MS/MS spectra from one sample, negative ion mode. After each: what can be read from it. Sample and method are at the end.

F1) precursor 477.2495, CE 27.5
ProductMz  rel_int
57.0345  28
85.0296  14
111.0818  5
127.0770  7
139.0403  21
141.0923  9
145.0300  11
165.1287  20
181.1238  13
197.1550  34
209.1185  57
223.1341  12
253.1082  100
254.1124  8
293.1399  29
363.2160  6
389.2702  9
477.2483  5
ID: Ion C26H37O8-, likely [M-H]- of C26H38O8; structure open. Estimated probability 0.95.
Assigned peaks: 477.2483 = C26H37O8- precursor | 389.2702 = C24H37O4- | 293.1399 = C16H21O5- | 253.1082 = C13H17O5- | 223.1341 = C13H19O3- | 209.1185 = C12H17O3- | 197.1550 = C12H21O2- | 181.1238 = C11H17O2- | 165.1287 = C11H17O- | 145.0300 = C9H5O2- | 141.0923 = C8H13O2- | 139.0403 = C7H7O3- | 127.0770 = C7H11O2- | 111.0818 = C7H11O- | 85.0296 = C4H5O2- | 57.0345 = C3H5O-

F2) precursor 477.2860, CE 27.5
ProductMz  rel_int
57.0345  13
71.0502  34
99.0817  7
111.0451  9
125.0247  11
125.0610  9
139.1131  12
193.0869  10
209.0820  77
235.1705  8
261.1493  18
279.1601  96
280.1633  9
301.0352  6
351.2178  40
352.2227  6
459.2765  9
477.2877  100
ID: Ion C27H41O7-, likely [M-H]- of C27H42O7; structure open. Estimated probability 0.98.
Assigned peaks: 477.2877 = C27H41O7- precursor | 459.2765 = C27H39O6- | 351.2178 = C20H31O5- | 279.1601 = C16H23O4- | 261.1493 = C16H21O3- | 235.1705 = C15H23O2- | 209.0820 = C11H13O4- | 193.0869 = C11H13O3- | 139.1131 = C9H15O- | 125.0610 = C7H9O2- | 125.0247 = C6H5O3- | 111.0451 = C6H7O2- | 99.0817 = C6H11O- | 71.0502 = C4H7O- | 57.0345 = C3H5O-

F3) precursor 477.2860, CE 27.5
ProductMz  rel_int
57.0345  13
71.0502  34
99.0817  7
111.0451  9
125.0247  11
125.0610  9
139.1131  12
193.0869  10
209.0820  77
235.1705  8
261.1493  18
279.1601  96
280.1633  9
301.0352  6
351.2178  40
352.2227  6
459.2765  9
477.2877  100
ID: Ion C27H41O7-, likely [M-H]- of C27H42O7; structure open. Estimated probability 0.98.
Assigned peaks: 477.2877 = C27H41O7- precursor | 459.2765 = C27H39O6- | 351.2178 = C20H31O5- | 279.1601 = C16H23O4- | 261.1493 = C16H21O3- | 235.1705 = C15H23O2- | 209.0820 = C11H13O4- | 193.0869 = C11H13O3- | 139.1131 = C9H15O- | 125.0610 = C7H9O2- | 125.0247 = C6H5O3- | 111.0451 = C6H7O2- | 99.0817 = C6H11O- | 71.0502 = C4H7O- | 57.0345 = C3H5O-

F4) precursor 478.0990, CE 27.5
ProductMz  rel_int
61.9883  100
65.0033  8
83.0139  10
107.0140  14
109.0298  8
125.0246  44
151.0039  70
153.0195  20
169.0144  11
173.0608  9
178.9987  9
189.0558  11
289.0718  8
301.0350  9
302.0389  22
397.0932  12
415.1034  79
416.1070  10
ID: Best ion formula, uncertain: C21H20NO12-. Estimated probability 0.59.
Assigned peaks: 301.0350 = C15H9O7- | 289.0718 = C15H13O6- | 189.0558 = C11H9O3- | 173.0608 = C11H9O2- | 169.0144 = C7H5O5- | 153.0195 = C7H5O4- | 125.0246 = C6H5O3- | 109.0298 = C6H5O2- | 83.0139 = C4H3O2- | 65.0033 = C4HO-

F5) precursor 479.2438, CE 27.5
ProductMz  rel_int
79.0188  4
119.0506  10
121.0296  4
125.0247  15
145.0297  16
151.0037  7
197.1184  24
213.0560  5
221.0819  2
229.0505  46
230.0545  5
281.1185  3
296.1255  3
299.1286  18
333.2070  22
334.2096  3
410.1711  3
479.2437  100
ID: Ion C29H35O6-, likely [M-H]- of C29H36O6; structure open. Estimated probability 0.99.
Assigned peaks: 479.2437 = C29H35O6- precursor | 333.2070 = C20H29O4- | 299.1286 = C18H19O4- | 281.1185 = C18H17O3- | 229.0505 = C13H9O4- | 221.0819 = C12H13O4- | 213.0560 = C13H9O3- | 197.1184 = C11H17O3- | 145.0297 = C9H5O2- | 125.0247 = C6H5O3- | 121.0296 = C7H5O2- | 119.0506 = C8H7O- | 79.0188 = C5H3O-

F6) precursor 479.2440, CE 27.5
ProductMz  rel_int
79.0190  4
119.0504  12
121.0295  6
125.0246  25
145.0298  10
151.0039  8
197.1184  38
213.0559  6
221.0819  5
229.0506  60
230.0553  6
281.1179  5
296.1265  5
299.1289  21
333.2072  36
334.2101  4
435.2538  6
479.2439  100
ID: Ion C29H35O6-, likely [M-H]- of C29H36O6; structure open. Estimated probability 0.99.
Assigned peaks: 479.2439 = C29H35O6- precursor | 435.2538 = C28H35O4- | 333.2072 = C20H29O4- | 299.1289 = C18H19O4- | 281.1179 = C18H17O3- | 229.0506 = C13H9O4- | 221.0819 = C12H13O4- | 213.0559 = C13H9O3- | 197.1184 = C11H17O3- | 145.0298 = C9H5O2- | 125.0246 = C6H5O3- | 121.0295 = C7H5O2- | 119.0504 = C8H7O- | 79.0190 = C5H3O-

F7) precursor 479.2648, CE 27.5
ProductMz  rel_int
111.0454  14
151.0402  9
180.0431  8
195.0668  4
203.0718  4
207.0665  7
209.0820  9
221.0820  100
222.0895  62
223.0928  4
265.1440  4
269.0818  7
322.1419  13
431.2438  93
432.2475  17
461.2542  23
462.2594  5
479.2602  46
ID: Ion C26H39O8-, likely [M-H]- of C26H40O8; structure open. Estimated probability 1.00.
Assigned peaks: 479.2602 = C26H39O8- precursor | 461.2542 = C26H37O7- | 431.2438 = C25H35O6- | 322.1419 = C17H22O6-• | 265.1440 = C15H21O4- | 222.0895 = C12H14O4-• | 221.0820 = C12H13O4- | 209.0820 = C11H13O4- | 207.0665 = C11H11O4- | 203.0718 = C12H11O3- | 195.0668 = C10H11O4- | 151.0402 = C8H7O3- | 111.0454 = C6H7O2-

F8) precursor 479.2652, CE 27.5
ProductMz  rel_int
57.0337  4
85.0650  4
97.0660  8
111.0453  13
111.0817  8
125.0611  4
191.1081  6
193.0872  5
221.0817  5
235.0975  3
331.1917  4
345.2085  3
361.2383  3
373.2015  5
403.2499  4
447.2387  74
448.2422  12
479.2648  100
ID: Best ion formula, uncertain: C26H39O8-. Estimated probability 0.66.
Assigned peaks: 479.2648 = C26H39O8- precursor | 447.2387 = C25H35O7- | 403.2499 = C24H35O5- | 373.2015 = C22H29O5- | 361.2383 = C22H33O4- | 331.1917 = C20H27O4- | 221.0817 = C12H13O4- | 193.0872 = C11H13O3- | 191.1081 = C12H15O2- | 125.0611 = C7H9O2- | 111.0817 = C7H11O- | 111.0453 = C6H7O2- | 97.0660 = C6H9O- | 57.0337 = C3H5O-

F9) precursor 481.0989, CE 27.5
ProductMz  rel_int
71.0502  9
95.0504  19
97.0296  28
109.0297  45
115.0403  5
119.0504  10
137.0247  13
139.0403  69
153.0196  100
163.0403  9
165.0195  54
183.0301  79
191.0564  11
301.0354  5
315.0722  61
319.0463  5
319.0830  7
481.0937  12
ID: Composition C21H21O13-; not identified further. Likely class: Tannins. Estimated probability 1.00.
Assigned peaks: 481.0937 = C21H21O13- precursor | 319.0830 = C16H15O7- | 319.0463 = C15H11O8- | 315.0722 = C13H15O9- | 301.0354 = C15H9O7- | 191.0564 = C7H11O6- | 183.0301 = C8H7O5- | 165.0195 = C8H5O4- | 163.0403 = C9H7O3- | 153.0196 = C7H5O4- | 139.0403 = C7H7O3- | 137.0247 = C7H5O3- | 119.0504 = C8H7O- | 115.0403 = C5H7O3- | 109.0297 = C6H5O2- | 97.0296 = C5H5O2- | 95.0504 = C6H7O- | 71.0502 = C4H7O-

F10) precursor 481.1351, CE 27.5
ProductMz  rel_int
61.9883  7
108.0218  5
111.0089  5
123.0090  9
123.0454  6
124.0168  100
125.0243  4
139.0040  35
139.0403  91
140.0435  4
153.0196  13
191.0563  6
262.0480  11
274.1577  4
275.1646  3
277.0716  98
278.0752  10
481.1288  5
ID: Ion C22H25O12-, likely [M-H]- of C22H26O12; structure open. Estimated probability 0.97.
Assigned peaks: 277.0716 = C14H13O6- | 262.0480 = C13H10O6-• | 191.0563 = C7H11O6- | 153.0196 = C7H5O4- | 139.0403 = C7H7O3- | 124.0168 = C6H4O3-• | 123.0454 = C7H7O2- | 111.0089 = C5H3O3-

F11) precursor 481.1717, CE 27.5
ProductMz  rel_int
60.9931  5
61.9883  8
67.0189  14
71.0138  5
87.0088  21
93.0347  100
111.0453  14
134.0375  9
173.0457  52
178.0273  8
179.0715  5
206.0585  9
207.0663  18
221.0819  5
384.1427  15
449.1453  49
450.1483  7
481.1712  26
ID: Ion C23H29O11-, likely [M-H]- of C23H30O11; structure open. Likely class: Organooxygen compounds. Estimated probability 0.93.
Assigned peaks: 481.1712 = C23H29O11- precursor | 449.1453 = C22H25O10- | 384.1427 = C18H24O9-• | 221.0819 = C12H13O4- | 207.0663 = C11H11O4- | 179.0715 = C10H11O3- | 173.0457 = C7H9O5- | 111.0453 = C6H7O2- | 93.0347 = C6H5O- | 87.0088 = C3H3O3- | 71.0138 = C3H3O2- | 67.0189 = C4H3O- | 60.9931 = CHO3-

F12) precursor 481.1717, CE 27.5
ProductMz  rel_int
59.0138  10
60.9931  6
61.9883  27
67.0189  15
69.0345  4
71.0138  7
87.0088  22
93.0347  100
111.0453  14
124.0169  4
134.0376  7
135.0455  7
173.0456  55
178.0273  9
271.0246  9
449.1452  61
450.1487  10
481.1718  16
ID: Composition C23H29O11-; not identified further. Likely class: Organooxygen compounds. Estimated probability 0.95.
Assigned peaks: 481.1718 = C23H29O11- precursor | 449.1452 = C22H25O10- | 173.0456 = C7H9O5- | 135.0455 = C8H7O2- | 111.0453 = C6H7O2- | 93.0347 = C6H5O- | 87.0088 = C3H3O3- | 71.0138 = C3H3O2- | 69.0345 = C4H5O- | 67.0189 = C4H3O- | 60.9931 = CHO3- | 59.0138 = C2H3O2-

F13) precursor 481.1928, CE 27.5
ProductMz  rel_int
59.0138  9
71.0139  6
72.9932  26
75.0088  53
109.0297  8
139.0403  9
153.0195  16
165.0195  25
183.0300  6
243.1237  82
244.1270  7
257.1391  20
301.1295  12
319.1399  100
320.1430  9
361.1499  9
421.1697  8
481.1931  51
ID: Composition C20H33O13-; not identified further. Estimated probability 0.94.
Assigned peaks: 481.1931 = C20H33O13- precursor | 361.1499 = C16H25O9- | 319.1399 = C14H23O8- | 301.1295 = C14H21O7- | 257.1391 = C13H21O5- | 243.1237 = C12H19O5- | 183.0300 = C8H7O5- | 165.0195 = C8H5O4- | 153.0195 = C7H5O4- | 139.0403 = C7H7O3- | 109.0297 = C6H5O2- | 75.0088 = C2H3O3- | 72.9932 = C2HO3- | 71.0139 = C3H3O2- | 59.0138 = C2H3O2-

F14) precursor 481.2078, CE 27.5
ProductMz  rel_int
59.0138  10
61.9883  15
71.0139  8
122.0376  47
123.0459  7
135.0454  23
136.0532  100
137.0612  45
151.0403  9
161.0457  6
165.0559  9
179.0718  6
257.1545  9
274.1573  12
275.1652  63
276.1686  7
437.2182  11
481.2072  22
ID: Composition C24H33O10-; not identified further. Estimated probability 0.91.
Assigned peaks: 481.2072 = C24H33O10- precursor | 437.2182 = C23H33O8- | 275.1652 = C17H23O3- | 274.1573 = C17H22O3-• | 257.1545 = C17H21O2- | 179.0718 = C10H11O3- | 165.0559 = C9H9O3- | 161.0457 = C6H9O5- | 151.0403 = C8H7O3- | 137.0612 = C8H9O2- | 136.0532 = C8H8O2-• | 135.0454 = C8H7O2- | 123.0459 = C7H7O2- | 122.0376 = C7H6O2-• | 71.0139 = C3H3O2- | 59.0138 = C2H3O2-

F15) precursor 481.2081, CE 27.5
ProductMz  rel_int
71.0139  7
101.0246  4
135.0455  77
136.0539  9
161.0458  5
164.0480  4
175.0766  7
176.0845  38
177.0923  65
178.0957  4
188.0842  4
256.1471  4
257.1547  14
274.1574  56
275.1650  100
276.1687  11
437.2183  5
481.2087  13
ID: Ion C24H33O10-, likely [M-H]- of C24H34O10; structure open. Likely class: Organooxygen compounds. Estimated probability 0.95.
Assigned peaks: 481.2087 = C24H33O10- precursor | 437.2183 = C23H33O8- | 275.1650 = C17H23O3- | 274.1574 = C17H22O3-• | 257.1547 = C17H21O2- | 177.0923 = C11H13O2- | 176.0845 = C11H12O2-• | 175.0766 = C11H11O2- | 161.0458 = C6H9O5- | 135.0455 = C8H7O2- | 71.0139 = C3H3O2-

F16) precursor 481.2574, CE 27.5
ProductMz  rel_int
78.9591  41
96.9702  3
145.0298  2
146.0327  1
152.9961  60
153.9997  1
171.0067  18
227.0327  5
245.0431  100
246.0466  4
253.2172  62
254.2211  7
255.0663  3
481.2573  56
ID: Level 3: LPG 16:1 | C22H43O9P | [M-H]-. Double-bond position and branching are not determined.
Assigned peaks: 481.2573 = C22H42O9P- precursor | 253.2172 = C16H29O2- | 245.0431 = C6H14O8P- | 227.0327 = C6H12O7P- | 171.0067 = C3H8O6P- | 152.9961 = C3H6O5P- | 78.9591 = O3P-

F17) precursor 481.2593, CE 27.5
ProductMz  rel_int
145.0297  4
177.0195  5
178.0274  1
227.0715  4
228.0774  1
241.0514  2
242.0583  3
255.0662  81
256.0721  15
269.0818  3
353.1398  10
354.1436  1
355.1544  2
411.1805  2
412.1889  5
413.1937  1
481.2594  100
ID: Ion C29H37O6-, likely [M-H]- of C29H38O6; structure open. Likely class: Prenol lipids. Estimated probability 1.00.
Assigned peaks: 481.2594 = C29H37O6- precursor | 353.1398 = C21H21O5- | 255.0662 = C15H11O4- | 227.0715 = C14H11O3- | 177.0195 = C9H5O4- | 145.0297 = C9H5O2-

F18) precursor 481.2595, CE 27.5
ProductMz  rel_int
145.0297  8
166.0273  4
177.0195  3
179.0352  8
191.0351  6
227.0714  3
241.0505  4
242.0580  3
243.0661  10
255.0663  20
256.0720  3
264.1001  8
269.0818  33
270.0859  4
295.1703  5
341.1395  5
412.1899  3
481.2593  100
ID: Ion C29H37O6-, likely [M-H]- of C29H38O6; structure open. Estimated probability 0.99.
Assigned peaks: 481.2593 = C29H37O6- precursor | 412.1899 = C24H28O6-• | 341.1395 = C20H21O5- | 295.1703 = C20H23O2- | 269.0818 = C16H13O4- | 264.1001 = C14H16O5-• | 255.0663 = C15H11O4- | 243.0661 = C14H11O4- | 241.0505 = C14H9O4- | 227.0714 = C14H11O3- | 191.0351 = C10H7O4- | 179.0352 = C9H7O4- | 177.0195 = C9H5O4- | 166.0273 = C8H6O4-• | 145.0297 = C9H5O2-

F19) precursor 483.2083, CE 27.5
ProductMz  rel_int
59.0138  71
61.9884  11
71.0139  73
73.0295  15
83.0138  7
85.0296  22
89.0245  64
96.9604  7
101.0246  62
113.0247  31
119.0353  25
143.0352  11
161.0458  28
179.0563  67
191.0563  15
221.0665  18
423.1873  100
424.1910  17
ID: Level 3: related to the [M+HCOO]- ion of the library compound, CC(=CCOC1OC(COC2OCC(O)(CO)C2O)C(O)C(O)C1O)C(C)(C)O, with +CH2 (+14.0157 Da). Ion C20H35O13-, neutral C19H34O11. Reads as one more CH2 (methylated form or homolog). The link is tentative.
Assigned peaks: 423.1873 = C18H31O11- | 191.0563 = C7H11O6- | 161.0458 = C6H9O5- | 143.0352 = C6H7O4- | 119.0353 = C4H7O4- | 113.0247 = C5H5O3- | 101.0246 = C4H5O3- | 89.0245 = C3H5O3- | 85.0296 = C4H5O2- | 83.0138 = C4H3O2- | 73.0295 = C3H5O2- | 71.0139 = C3H3O2- | 59.0138 = C2H3O2-

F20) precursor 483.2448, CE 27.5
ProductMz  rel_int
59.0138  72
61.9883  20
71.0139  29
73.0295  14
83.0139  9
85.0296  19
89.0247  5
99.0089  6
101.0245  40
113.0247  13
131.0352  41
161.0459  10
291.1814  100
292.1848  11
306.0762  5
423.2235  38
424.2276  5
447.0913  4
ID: Composition C21H39O12-; not identified further. Likely class: Fatty Acyls. Estimated probability 0.99.
Assigned peaks: 423.2235 = C19H35O10- | 291.1814 = C14H27O6- | 161.0459 = C6H9O5- | 131.0352 = C5H7O4- | 113.0247 = C5H5O3- | 101.0245 = C4H5O3- | 99.0089 = C4H3O3- | 89.0247 = C3H5O3- | 85.0296 = C4H5O2- | 83.0139 = C4H3O2- | 73.0295 = C3H5O2- | 71.0139 = C3H3O2- | 59.0138 = C2H3O2-

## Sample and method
Organism listed for the study: Hypericum longistylum
Instrument: Q Exactive
Study: Reference metabolome of Hypericum longistylum, several tissues, redundant spectra removed
